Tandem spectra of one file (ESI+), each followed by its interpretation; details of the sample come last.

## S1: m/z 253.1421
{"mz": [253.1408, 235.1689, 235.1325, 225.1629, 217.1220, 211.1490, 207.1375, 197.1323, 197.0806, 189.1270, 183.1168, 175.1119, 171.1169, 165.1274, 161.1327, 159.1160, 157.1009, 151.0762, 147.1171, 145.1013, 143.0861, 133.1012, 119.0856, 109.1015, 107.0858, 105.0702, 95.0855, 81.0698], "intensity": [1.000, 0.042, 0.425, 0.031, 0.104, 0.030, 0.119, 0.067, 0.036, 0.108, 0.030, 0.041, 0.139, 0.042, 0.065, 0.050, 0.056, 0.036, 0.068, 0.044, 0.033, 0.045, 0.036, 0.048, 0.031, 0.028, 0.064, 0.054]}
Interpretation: Unknown. It comes off at 11.4 min.

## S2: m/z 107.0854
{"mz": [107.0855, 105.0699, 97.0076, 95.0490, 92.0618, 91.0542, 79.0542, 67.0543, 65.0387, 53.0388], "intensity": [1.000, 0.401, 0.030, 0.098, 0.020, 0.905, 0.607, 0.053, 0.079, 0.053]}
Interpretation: Ion formula C8H11+; adduct and structure open. (p = 1.00). It comes off at 11.2 min.
Annotated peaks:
  53.0388 C4H5+
  65.0387 C5H5+
  67.0543 C5H7+
  79.0542 C6H7+
  91.0542 C7H7+
  107.0855 precursor

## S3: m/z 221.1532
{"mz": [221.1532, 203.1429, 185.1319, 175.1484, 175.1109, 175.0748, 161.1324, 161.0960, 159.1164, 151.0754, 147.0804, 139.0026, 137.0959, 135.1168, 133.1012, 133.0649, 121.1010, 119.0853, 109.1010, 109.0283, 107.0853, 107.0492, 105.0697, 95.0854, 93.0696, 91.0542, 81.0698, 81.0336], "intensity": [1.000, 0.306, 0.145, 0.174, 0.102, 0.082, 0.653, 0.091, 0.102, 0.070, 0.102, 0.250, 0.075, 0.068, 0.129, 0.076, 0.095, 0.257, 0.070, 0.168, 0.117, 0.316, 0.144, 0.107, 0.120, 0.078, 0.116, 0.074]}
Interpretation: Ion formula C14H21O2+; adduct and structure open. (p = 1.00). It comes off at 11.3 min.
Annotated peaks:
  81.0336 C5H5O+
  81.0698 C6H9+
  91.0542 C7H7+
  93.0696 C7H9+
  95.0854 C7H11+
  105.0697 C8H9+
  107.0492 C7H7O+
  107.0853 C8H11+
  109.0283 C6H5O2+
  109.1010 C8H13+
  119.0853 C9H11+
  121.1010 C9H13+
  133.0649 C9H9O+
  133.1012 C10H13+
  135.1168 C10H15+
  137.0959 C9H13O+
  147.0804 C10H11O+
  151.0754 C9H11O2+
  159.1164 C12H15+
  161.0960 C11H13O+
  161.1324 C12H17+
  175.1109 C12H15O+
  175.1484 C13H19+
  185.1319 C14H17+
  203.1429 C14H19O+
  221.1532 precursor

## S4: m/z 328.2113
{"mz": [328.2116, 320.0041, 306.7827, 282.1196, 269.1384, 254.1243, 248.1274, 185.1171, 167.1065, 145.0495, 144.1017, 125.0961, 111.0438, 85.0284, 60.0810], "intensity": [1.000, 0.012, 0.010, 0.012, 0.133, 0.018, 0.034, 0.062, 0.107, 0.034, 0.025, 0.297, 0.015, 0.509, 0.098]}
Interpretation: CAR 10:2;O, C17H29NO5, [M+H]+; acylcarnitine by its class-specific fragments. It comes off at 11.2 min.
Annotated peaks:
  60.0810 C3H10N+
  85.0284 C4H5O2+
  125.0961 C8H13O+
  144.1017 C7H14NO2+
  145.0495 C6H9O4+
  167.1065 C10H15O2+
  185.1171 C10H17O3+
  248.1274 C14H18NO3+
  269.1384 C14H21O5+
  328.2116 precursor

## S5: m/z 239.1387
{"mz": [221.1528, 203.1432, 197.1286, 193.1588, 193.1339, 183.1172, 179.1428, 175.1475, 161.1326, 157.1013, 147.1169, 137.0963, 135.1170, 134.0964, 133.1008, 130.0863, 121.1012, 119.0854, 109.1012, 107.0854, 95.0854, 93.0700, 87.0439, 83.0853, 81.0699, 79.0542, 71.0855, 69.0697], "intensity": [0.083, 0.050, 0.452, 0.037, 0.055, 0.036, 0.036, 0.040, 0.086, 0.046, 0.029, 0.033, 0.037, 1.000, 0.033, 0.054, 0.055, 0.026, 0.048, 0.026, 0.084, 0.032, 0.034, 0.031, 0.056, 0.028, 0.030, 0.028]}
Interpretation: Ion formula C12H19N2O3+; adduct and structure open. (p = 0.99). It comes off at 11.2 min.
Annotated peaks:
  81.0699 C6H9+
  95.0854 C7H11+
  109.1012 C8H13+
  121.1012 C9H13+
  130.0863 C6H12NO2+
  134.0964 C9H12N+
  193.1339 C11H17N2O+
  197.1286 C10H17N2O2+

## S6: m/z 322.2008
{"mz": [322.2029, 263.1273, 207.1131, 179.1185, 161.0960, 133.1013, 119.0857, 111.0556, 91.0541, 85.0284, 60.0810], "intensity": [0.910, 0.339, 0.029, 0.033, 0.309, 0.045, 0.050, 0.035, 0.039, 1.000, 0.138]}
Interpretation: Likely formula C18H27NO4 ([M+H]+, ion C18H28NO4+). (p = 0.83). It comes off at 11.4 min.
Annotated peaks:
  60.0810 C3H10N+
  85.0284 C4H5O2+
  119.0857 C9H11+
  133.1013 C10H13+
  161.0960 C11H13O+
  263.1273 C15H19O4+
  322.2029 precursor

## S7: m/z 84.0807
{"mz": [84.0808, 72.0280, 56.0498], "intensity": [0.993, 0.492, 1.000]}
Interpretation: Ion formula C5H10N+; adduct and structure open. May be an in-source fragment. (p = 1.00). It comes off at 11.3 min.
Annotated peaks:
  56.0498 C3H6N+
  84.0808 precursor

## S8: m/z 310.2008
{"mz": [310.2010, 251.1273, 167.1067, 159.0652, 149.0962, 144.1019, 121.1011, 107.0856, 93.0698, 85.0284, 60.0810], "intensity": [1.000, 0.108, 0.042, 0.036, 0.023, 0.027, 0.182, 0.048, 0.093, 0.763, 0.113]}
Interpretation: acylcarnitine; CAR 10:3; C17H27NO4; [M+H]+. Double-bond position and branching are not determined. It comes off at 11.2 min.
Annotated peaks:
  60.0810 C3H10N+
  85.0284 C4H5O2+
  93.0698 C7H9+
  107.0856 C8H11+
  121.1011 C9H13+
  159.0652 C7H11O4+
  167.1067 C10H15O2+
  251.1273 C14H19O4+
  310.2010 precursor

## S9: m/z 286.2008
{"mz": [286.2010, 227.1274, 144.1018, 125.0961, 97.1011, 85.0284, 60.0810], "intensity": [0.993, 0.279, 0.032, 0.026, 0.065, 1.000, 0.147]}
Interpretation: Ion formula C15H28NO4+; adduct and structure open. Likely class: Fatty Acyls. (p = 1.00). It comes off at 11.2 min.
Annotated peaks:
  60.0810 C3H10N+
  85.0284 C4H5O2+
  97.1011 C7H13+
  227.1274 C12H19O4+
  286.2010 precursor

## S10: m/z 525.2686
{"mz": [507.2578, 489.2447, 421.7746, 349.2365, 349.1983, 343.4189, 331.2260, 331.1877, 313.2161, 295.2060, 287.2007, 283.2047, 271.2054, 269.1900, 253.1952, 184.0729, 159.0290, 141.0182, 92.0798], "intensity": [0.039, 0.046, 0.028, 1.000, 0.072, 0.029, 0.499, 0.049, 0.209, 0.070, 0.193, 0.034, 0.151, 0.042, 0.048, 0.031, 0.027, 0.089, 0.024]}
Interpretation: Likely formula C27H40O10 ([M+H]+, ion C27H41O10+). (p = 0.85). It comes off at 11.3 min.
Chance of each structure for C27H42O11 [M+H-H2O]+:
  Cortolone-3-glucuronide, CC12CC(OC3OC(C(=O)O)C(O)C(O)C3O)CCC1CCC1C2C(=O)CC2(C)C1CCC2(O)C(O)CO: 0.10
  none of these: 0.90
Annotated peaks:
  141.0182 C6H5O4+
  253.1952 C19H25+
  269.1900 C19H25O+
  271.2054 C19H27O+
  287.2007 C19H27O2+
  295.2060 C21H27O+
  313.2161 C21H29O2+
  331.2260 C21H31O3+
  349.2365 C21H33O4+

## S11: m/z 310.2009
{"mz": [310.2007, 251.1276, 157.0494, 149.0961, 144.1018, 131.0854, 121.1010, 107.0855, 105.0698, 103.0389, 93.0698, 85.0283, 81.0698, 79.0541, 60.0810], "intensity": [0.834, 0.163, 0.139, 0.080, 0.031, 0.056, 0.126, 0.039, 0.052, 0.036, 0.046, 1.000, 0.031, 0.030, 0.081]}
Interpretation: [M+H]+ of CAR 10:3, C17H27NO4 (rule-based lipid annotation). It comes off at 11.5 min.
Annotated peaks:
  60.0810 C3H10N+
  85.0283 C4H5O2+
  93.0698 C7H9+
  105.0698 C8H9+
  121.1010 C9H13+
  131.0854 C10H11+
  149.0961 C10H13O+
  157.0494 C7H9O4+
  251.1276 C14H19O4+
  310.2007 precursor

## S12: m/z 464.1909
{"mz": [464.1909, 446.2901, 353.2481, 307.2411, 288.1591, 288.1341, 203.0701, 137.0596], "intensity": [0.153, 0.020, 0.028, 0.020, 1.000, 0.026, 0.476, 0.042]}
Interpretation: Likely formula C23H29NO9 ([M+H]+, ion C23H30NO9+). Likely class: Organooxygen compounds. (p = 0.97). It comes off at 11.4 min.
Chance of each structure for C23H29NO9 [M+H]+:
  COc1cc(C=CC=CC(=O)N2CCCCC2)ccc1OC1OC(C(=O)O)C(O)C(O)C1O (in silico): 0.21
  COc1ccc(C=CC=CC(=O)N2CCCCC2)cc1OC1OC(C(=O)O)C(O)C(O)C1O (in silico): 0.03
  none of these: 0.76
Annotated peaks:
  137.0596 C8H9O2+
  203.0701 C12H11O3+
  288.1591 C17H22NO3+
  464.1909 precursor

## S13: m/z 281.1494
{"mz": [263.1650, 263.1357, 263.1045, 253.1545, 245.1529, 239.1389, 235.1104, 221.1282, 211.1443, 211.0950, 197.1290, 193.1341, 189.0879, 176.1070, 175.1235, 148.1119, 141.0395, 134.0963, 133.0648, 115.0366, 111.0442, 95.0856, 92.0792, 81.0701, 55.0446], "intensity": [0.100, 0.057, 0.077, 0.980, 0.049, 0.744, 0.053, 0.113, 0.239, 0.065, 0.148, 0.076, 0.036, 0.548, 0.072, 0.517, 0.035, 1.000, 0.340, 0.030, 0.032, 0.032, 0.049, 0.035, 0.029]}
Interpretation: Best ion formula, uncertain: C14H21N2O4+. (p = 0.90). It comes off at 11.2 min.
Annotated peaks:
  133.0648 C9H9O+
  134.0963 C9H12N+
  148.1119 C10H14N+
  175.1235 C11H15N2+
  176.1070 C11H14NO+
  193.1341 C11H17N2O+
  197.1290 C10H17N2O2+
  211.1443 C11H19N2O2+
  221.1282 C12H17N2O2+
  239.1389 C12H19N2O3+
  253.1545 C13H21N2O3+

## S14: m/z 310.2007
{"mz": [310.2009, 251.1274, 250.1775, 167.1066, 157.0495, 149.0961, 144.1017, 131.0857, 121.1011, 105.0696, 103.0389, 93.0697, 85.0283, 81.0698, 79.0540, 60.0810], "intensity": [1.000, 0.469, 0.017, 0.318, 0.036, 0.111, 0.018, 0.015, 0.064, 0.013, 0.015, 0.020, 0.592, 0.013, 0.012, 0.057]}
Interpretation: Fragments are those of a acylcarnitine. Mass fits CAR 10:3, C17H27NO4, as [M+H]+. It comes off at 11.3 min.
Annotated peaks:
  60.0810 C3H10N+
  85.0283 C4H5O2+
  121.1011 C9H13+
  149.0961 C10H13O+
  157.0495 C7H9O4+
  167.1066 C10H15O2+
  251.1274 C14H19O4+
  310.2009 precursor

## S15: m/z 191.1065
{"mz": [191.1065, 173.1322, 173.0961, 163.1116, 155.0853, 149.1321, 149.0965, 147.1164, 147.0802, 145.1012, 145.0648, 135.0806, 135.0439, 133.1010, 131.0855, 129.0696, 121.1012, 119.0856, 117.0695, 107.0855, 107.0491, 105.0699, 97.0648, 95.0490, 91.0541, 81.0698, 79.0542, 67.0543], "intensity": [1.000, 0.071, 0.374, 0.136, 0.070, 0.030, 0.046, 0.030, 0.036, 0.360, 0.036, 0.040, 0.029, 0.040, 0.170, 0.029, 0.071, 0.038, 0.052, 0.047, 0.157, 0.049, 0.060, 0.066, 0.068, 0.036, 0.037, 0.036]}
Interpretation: Ion formula C12H15O2+; adduct and structure open. (p = 1.00). It comes off at 11.3 min.
Annotated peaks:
  67.0543 C5H7+
  79.0542 C6H7+
  81.0698 C6H9+
  91.0541 C7H7+
  95.0490 C6H7O+
  97.0648 C6H9O+
  105.0699 C8H9+
  107.0491 C7H7O+
  107.0855 C8H11+
  117.0695 C9H9+
  119.0856 C9H11+
  121.1012 C9H13+
  129.0696 C10H9+
  131.0855 C10H11+
  133.1010 C10H13+
  135.0439 C8H7O2+
  135.0806 C9H11O+
  145.0648 C10H9O+
  145.1012 C11H13+
  147.0802 C10H11O+
  147.1164 C11H15+
  149.0965 C10H13O+
  155.0853 C12H11+
  163.1116 C11H15O+
  173.0961 C12H13O+
  191.1065 precursor

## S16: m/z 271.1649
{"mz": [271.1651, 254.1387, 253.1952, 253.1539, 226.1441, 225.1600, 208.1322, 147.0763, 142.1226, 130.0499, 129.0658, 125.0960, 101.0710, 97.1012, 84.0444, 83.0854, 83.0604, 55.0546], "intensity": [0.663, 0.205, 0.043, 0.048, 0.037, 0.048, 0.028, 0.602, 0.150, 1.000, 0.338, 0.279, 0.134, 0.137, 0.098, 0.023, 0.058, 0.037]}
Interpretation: Ion formula C13H23N2O4+; adduct and structure open. (p = 1.00). It comes off at 11.1 min.
Annotated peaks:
  83.0604 C4H7N2+
  84.0444 C4H6NO+
  97.1012 C7H13+
  101.0710 C4H9N2O+
  125.0960 C8H13O+
  129.0658 C5H9N2O2+
  130.0499 C5H8NO3+
  142.1226 C8H16NO+
  147.0763 C5H11N2O3+
  225.1600 C12H21N2O2+
  253.1539 C13H21N2O3+
  254.1387 C13H20NO4+
  271.1651 precursor

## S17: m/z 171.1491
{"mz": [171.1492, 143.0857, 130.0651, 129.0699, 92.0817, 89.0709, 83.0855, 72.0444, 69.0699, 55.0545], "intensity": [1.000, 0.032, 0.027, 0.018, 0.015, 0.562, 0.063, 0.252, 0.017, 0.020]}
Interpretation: Likely formula C9H18N2O ([M+H]+, ion C9H19N2O+). (p = 0.92). It comes off at 11.4 min.
Chance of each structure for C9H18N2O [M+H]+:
  3-Cyclohexyl-1,1-dimethylurea, CN(C)C(=O)NC1CCCCC1: 0.37
  none of these: 0.63
Annotated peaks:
  72.0444 C3H6NO+
  83.0855 C6H11+
  89.0709 C3H9N2O+
  171.1492 precursor

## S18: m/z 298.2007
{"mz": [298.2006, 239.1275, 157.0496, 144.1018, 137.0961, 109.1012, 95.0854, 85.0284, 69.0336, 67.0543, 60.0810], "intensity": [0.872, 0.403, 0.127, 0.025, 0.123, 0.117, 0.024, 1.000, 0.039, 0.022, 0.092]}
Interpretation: CAR 9:2, C16H27NO4, [M+H]+; acylcarnitine by its class-specific fragments. It comes off at 11.3 min.
Annotated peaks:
  60.0810 C3H10N+
  85.0284 C4H5O2+
  109.1012 C8H13+
  137.0961 C9H13O+
  157.0496 C7H9O4+
  239.1275 C13H19O4+
  298.2006 precursor

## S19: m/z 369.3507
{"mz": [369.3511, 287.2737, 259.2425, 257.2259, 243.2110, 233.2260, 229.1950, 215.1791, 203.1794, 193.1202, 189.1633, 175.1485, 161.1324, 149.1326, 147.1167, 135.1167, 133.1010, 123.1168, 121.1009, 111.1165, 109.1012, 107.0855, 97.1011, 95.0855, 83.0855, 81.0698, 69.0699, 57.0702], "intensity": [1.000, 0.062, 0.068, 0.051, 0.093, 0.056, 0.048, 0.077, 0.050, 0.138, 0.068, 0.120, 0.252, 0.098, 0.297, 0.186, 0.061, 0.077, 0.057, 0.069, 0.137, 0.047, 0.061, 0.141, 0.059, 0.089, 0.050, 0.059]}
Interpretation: Ion formula C27H45+; adduct and structure open. (p = 1.00). It comes off at 11.3 min.
Annotated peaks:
  57.0702 C4H9+
  69.0699 C5H9+
  81.0698 C6H9+
  83.0855 C6H11+
  95.0855 C7H11+
  97.1011 C7H13+
  107.0855 C8H11+
  109.1012 C8H13+
  111.1165 C8H15+
  121.1009 C9H13+
  123.1168 C9H15+
  133.1010 C10H13+
  135.1167 C10H15+
  147.1167 C11H15+
  149.1326 C11H17+
  161.1324 C12H17+
  175.1485 C13H19+
  189.1633 C14H21+
  203.1794 C15H23+
  215.1791 C16H23+
  229.1950 C17H25+
  233.2260 C17H29+
  243.2110 C18H27+
  257.2259 C19H29+
  259.2425 C19H31+
  287.2737 C21H35+
  369.3511 precursor

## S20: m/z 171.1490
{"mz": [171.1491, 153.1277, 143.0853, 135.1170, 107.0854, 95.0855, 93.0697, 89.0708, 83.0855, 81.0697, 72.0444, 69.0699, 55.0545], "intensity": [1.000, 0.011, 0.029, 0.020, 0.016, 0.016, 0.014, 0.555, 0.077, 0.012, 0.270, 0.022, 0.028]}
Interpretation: Likely formula C9H18N2O ([M+H]+, ion C9H19N2O+). (p = 0.91). It comes off at 11.1 min.
Chance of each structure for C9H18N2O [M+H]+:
  3-Cyclohexyl-1,1-dimethylurea, CN(C)C(=O)NC1CCCCC1: 0.37
  none of these: 0.63
Annotated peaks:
  55.0545 C4H7+
  72.0444 C3H6NO+
  83.0855 C6H11+
  89.0708 C3H9N2O+
  171.1491 precursor

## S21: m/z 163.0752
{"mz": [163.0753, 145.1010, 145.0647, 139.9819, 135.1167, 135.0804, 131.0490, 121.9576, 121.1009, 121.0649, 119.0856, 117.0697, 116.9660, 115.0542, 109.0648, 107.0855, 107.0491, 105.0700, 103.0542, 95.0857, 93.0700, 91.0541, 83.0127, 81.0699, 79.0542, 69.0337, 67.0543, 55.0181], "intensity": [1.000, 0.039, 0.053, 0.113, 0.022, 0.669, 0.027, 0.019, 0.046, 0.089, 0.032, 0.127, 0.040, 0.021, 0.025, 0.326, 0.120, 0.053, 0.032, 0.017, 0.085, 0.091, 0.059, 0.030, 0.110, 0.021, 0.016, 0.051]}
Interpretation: Ion formula C10H11O2+; adduct and structure open. (p = 1.00). It comes off at 11.2 min.
Annotated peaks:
  55.0181 C3H3O+
  79.0542 C6H7+
  81.0699 C6H9+
  83.0127 C4H3O2+
  91.0541 C7H7+
  93.0700 C7H9+
  103.0542 C8H7+
  105.0700 C8H9+
  107.0491 C7H7O+
  107.0855 C8H11+
  117.0697 C9H9+
  119.0856 C9H11+
  121.0649 C8H9O+
  135.0804 C9H11O+
  145.0647 C10H9O+
  163.0753 precursor

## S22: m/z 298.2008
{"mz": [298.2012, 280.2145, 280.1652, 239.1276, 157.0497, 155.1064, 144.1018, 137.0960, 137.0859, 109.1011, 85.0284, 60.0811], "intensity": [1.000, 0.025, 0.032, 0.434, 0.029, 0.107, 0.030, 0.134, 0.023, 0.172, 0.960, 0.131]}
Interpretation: acylcarnitine; CAR 9:2; C16H27NO4; [M+H]+. Double-bond position and branching are not determined. It comes off at 11.4 min.
Annotated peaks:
  60.0811 C3H10N+
  85.0284 C4H5O2+
  109.1011 C8H13+
  137.0960 C9H13O+
  155.1064 C9H15O2+
  239.1276 C13H19O4+
  298.2012 precursor

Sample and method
Source: Homo sapiens
Preparation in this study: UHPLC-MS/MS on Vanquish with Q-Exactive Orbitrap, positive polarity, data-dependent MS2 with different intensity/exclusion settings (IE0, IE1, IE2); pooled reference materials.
Treatment: smokers
Method: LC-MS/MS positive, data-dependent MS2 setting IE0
Material: urine
Project: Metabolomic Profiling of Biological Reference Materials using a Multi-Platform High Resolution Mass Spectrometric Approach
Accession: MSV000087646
